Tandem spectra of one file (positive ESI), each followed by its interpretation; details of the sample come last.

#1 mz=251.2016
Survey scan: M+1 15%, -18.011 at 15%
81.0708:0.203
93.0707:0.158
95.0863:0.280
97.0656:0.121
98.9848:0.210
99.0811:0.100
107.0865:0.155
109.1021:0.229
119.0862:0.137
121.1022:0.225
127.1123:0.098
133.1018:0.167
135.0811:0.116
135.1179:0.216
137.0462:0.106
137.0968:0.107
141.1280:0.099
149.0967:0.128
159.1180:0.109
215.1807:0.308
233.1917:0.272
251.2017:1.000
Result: The ion is C16H27O2+. Estimated probability 1.00. Observed at 0.9 min. Energy setting: 25.
Assigned peaks: m/z 81.0708 C6H9+; m/z 93.0707 C7H9+; m/z 95.0863 C7H11+; m/z 97.0656 C6H9O+; m/z 99.0811 C6H11O+; m/z 107.0865 C8H11+; m/z 109.1021 C8H13+; m/z 119.0862 C9H11+; m/z 121.1022 C9H13+; m/z 127.1123 C8H15O+; m/z 133.1018 C10H13+; m/z 135.0811 C9H11O+; m/z 135.1179 C10H15+; m/z 137.0968 C9H13O+; m/z 141.1280 C9H17O+; m/z 149.0967 C10H13O+; m/z 215.1807 C16H23+; m/z 233.1917 C16H25O+; m/z 251.2017 C16H27O2+ (precursor)

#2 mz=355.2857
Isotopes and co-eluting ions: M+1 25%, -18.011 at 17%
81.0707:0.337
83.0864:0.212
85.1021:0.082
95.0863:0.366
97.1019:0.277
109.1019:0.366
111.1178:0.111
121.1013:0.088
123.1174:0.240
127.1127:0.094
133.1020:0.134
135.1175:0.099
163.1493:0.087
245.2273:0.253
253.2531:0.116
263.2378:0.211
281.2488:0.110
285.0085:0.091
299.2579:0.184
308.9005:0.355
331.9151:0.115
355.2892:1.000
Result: The ion is C21H39O4+. Estimated probability 0.99. Observed at 0.9 min. Energy setting: 25.
Assigned peaks: m/z 81.0707 C6H9+; m/z 83.0864 C6H11+; m/z 85.1021 C6H13+; m/z 95.0863 C7H11+; m/z 97.1019 C7H13+; m/z 109.1019 C8H13+; m/z 111.1178 C8H15+; m/z 121.1013 C9H13+; m/z 123.1174 C9H15+; m/z 127.1127 C8H15O+; m/z 133.1020 C10H13+; m/z 135.1175 C10H15+; m/z 163.1493 C12H19+; m/z 245.2273 C18H29+; m/z 281.2488 C18H33O2+; m/z 355.2892 C21H39O4+ (precursor)

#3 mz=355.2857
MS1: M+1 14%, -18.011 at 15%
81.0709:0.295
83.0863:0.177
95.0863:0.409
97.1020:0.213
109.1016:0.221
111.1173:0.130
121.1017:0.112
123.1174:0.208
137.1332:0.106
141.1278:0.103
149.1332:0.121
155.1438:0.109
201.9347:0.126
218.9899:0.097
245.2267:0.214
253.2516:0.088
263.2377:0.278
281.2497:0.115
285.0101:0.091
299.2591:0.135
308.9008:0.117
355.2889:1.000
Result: The ion is C21H39O4+. Estimated probability 0.99. Observed at 1.1 min. Energy setting: 25.
Assigned peaks: m/z 81.0709 C6H9+; m/z 83.0863 C6H11+; m/z 95.0863 C7H11+; m/z 97.1020 C7H13+; m/z 109.1016 C8H13+; m/z 111.1173 C8H15+; m/z 121.1017 C9H13+; m/z 123.1174 C9H15+; m/z 137.1332 C10H17+; m/z 141.1278 C9H17O+; m/z 149.1332 C11H17+; m/z 155.1438 C10H19O+; m/z 281.2497 C18H33O2+; m/z 355.2889 C21H39O4+ (precursor)

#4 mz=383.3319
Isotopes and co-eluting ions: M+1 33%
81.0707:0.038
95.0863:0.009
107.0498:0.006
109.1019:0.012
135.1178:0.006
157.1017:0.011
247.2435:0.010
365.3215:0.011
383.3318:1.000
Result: The ion is C27H43O+. Likely class: Steroids and steroid derivatives. Estimated probability 1.00. Observed at 1.1 min. Energy setting: 25.
Assigned peaks: m/z 81.0707 C6H9+; m/z 95.0863 C7H11+; m/z 107.0498 C7H7O+; m/z 109.1019 C8H13+; m/z 135.1178 C10H15+; m/z 157.1017 C12H13+; m/z 247.2435 C18H31+; m/z 383.3318 C27H43O+ (precursor)

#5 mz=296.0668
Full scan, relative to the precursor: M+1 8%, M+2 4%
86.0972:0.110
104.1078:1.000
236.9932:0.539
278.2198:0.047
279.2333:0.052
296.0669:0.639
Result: [M+K]+ of C8H20NO6P: Glycero-3-phosphocholine, C[N+](C)(C)CCOP(=O)([O-])OCC(O)CO. Likely class: Glycerophospholipids. Estimated probability 0.95. Observed at 1.1 min. Energy setting: 25.
Structure candidates for C8H20NO6P [M+K]+, most likely first: Glycero-3-phosphocholine, C[N+](C)(C)CCOP(=O)([O-])OCC(O)CO (95%); not listed (5%)
Assigned peaks: m/z 86.0972 C5H12N+; m/z 104.1078 C5H14NO+ choline; m/z 296.0669 C8H20KNO6P+ (precursor)

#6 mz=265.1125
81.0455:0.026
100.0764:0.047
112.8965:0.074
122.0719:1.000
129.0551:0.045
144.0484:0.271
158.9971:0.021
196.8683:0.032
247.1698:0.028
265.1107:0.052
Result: The ion is C12H17N4OS+. Likely class: Diazines. Estimated probability 1.00. Observed at 1.2 min. Energy setting: 25.
Assigned peaks: m/z 100.0764 C5H10NO+; m/z 122.0719 C6H8N3+; m/z 144.0484 C6H10NOS+; m/z 265.1107 C12H17N4OS+ (precursor)

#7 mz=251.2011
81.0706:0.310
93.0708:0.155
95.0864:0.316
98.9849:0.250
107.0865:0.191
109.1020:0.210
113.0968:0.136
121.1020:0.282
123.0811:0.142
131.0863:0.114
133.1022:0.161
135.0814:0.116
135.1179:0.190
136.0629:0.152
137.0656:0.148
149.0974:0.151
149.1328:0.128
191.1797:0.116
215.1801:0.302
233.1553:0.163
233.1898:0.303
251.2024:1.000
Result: The ion is C16H27O2+. Estimated probability 1.00. Observed at 1.2 min. Energy setting: 25.
Assigned peaks: m/z 81.0706 C6H9+; m/z 93.0708 C7H9+; m/z 95.0864 C7H11+; m/z 107.0865 C8H11+; m/z 109.1020 C8H13+; m/z 113.0968 C7H13O+; m/z 121.1020 C9H13+; m/z 123.0811 C8H11O+; m/z 131.0863 C10H11+; m/z 133.1022 C10H13+; m/z 135.0814 C9H11O+; m/z 135.1179 C10H15+; m/z 149.0974 C10H13O+; m/z 149.1328 C11H17+; m/z 251.2024 C16H27O2+ (precursor)

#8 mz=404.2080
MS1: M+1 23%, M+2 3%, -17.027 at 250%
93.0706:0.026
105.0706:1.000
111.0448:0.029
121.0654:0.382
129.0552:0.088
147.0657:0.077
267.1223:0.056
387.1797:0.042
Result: C22H30NO6+; most likely C22H26O6 as [M+NH4]+. No structure assigned. Estimated probability 0.96. Observed at 1.2 min. Energy setting: 25.
Structure candidates for C22H26O6 [M+NH4]+, most likely first: Cc1ccc(C2OC3COC(c4ccc(C)cc4)OC3C(C(O)CO)O2)cc1 (47%); Cc1ccc(C2OCC(C(O)C(O)C3COC(c4ccc(C)cc4)O3)O2)cc1 (9%); Cc1ccccc1C1OC2COC(c3ccccc3C)OC2C(C(O)CO)O1 (4%); Cc1ccc(C2OCC(C3OC(c4ccc(C)cc4)OC3C(O)CO)O2)cc1 (3%); not listed (37%)
Assigned peaks: m/z 105.0706 C8H9+; m/z 121.0654 C8H9O+; m/z 129.0552 C6H9O3+; m/z 147.0657 C6H11O4+

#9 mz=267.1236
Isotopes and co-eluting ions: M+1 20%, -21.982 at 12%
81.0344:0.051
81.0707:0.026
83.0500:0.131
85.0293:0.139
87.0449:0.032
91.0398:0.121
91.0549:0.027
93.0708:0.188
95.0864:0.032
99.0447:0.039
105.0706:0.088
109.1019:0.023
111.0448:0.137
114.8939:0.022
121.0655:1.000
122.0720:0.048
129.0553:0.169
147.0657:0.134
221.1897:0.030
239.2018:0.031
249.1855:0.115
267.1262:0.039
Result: The ion is C14H19O5+. Estimated probability 0.99. Observed at 1.2 min. Energy setting: 25.
Assigned peaks: m/z 81.0344 C5H5O+; m/z 83.0500 C5H7O+; m/z 85.0293 C4H5O2+; m/z 91.0398 C3H7O3+; m/z 93.0708 C7H9+; m/z 105.0706 C8H9+; m/z 111.0448 C6H7O2+; m/z 121.0655 C8H9O+; m/z 129.0553 C6H9O3+; m/z 147.0657 C6H11O4+; m/z 267.1262 C14H19O5+ (precursor)

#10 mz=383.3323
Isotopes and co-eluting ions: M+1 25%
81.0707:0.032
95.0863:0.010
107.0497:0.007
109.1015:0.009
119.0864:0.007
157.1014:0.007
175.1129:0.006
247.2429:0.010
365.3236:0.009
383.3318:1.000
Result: The ion is C27H43O+. Likely class: Steroids and steroid derivatives. Estimated probability 1.00. Observed at 1.2 min. Energy setting: 25.
Assigned peaks: m/z 81.0707 C6H9+; m/z 95.0863 C7H11+; m/z 107.0497 C7H7O+; m/z 109.1015 C8H13+; m/z 119.0864 C9H11+; m/z 175.1129 C12H15O+; m/z 247.2429 C18H31+; m/z 365.3236 C27H41+; m/z 383.3318 C27H43O+ (precursor)

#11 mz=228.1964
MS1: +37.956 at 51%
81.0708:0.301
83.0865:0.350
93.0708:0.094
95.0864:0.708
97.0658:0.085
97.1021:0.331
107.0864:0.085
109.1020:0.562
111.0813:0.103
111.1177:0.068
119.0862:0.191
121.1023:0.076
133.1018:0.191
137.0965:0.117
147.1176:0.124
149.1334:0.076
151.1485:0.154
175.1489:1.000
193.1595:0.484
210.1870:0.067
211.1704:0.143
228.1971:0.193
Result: The ion is C13H26NO2+. Likely class: Fatty Acyls. Estimated probability 1.00. Observed at 1.2 min. Energy setting: 25.
Assigned peaks: m/z 81.0708 C6H9+; m/z 83.0865 C6H11+; m/z 93.0708 C7H9+; m/z 95.0864 C7H11+; m/z 97.0658 C6H9O+; m/z 97.1021 C7H13+; m/z 107.0864 C8H11+; m/z 109.1020 C8H13+; m/z 111.0813 C7H11O+; m/z 111.1177 C8H15+; m/z 119.0862 C9H11+; m/z 121.1023 C9H13+; m/z 133.1018 C10H13+; m/z 147.1176 C11H15+; m/z 149.1334 C11H17+; m/z 151.1485 C11H19+; m/z 175.1489 C13H19+; m/z 193.1595 C13H21O+; m/z 210.1870 C13H24NO+; m/z 211.1704 C13H23O2+; m/z 228.1971 C13H26NO2+ (precursor)

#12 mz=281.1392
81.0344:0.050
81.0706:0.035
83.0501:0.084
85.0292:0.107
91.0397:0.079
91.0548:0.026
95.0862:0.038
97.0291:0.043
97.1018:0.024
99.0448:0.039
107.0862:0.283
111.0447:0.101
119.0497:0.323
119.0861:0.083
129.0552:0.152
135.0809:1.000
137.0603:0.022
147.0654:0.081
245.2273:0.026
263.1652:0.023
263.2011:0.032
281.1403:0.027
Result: The ion is C15H21O5+. Estimated probability 0.96. Observed at 1.2 min. Energy setting: 25.
Assigned peaks: m/z 81.0344 C5H5O+; m/z 83.0501 C5H7O+; m/z 85.0292 C4H5O2+; m/z 91.0397 C3H7O3+; m/z 97.0291 C5H5O2+; m/z 107.0862 C8H11+; m/z 111.0447 C6H7O2+; m/z 119.0497 C8H7O+; m/z 119.0861 C9H11+; m/z 129.0552 C6H9O3+; m/z 135.0809 C9H11O+; m/z 147.0654 C6H11O4+; m/z 281.1403 C15H21O5+ (precursor)

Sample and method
Instrument: Thermo Q Exactive Plus Orbitrap
Run details: method: positive mode, reversed phase C18; run type: pooled QC; chromatography: Reversed phase; ACQUITY UPLC CSH C18 (100 x 2.1mm,1.7um); material: Liver
Title: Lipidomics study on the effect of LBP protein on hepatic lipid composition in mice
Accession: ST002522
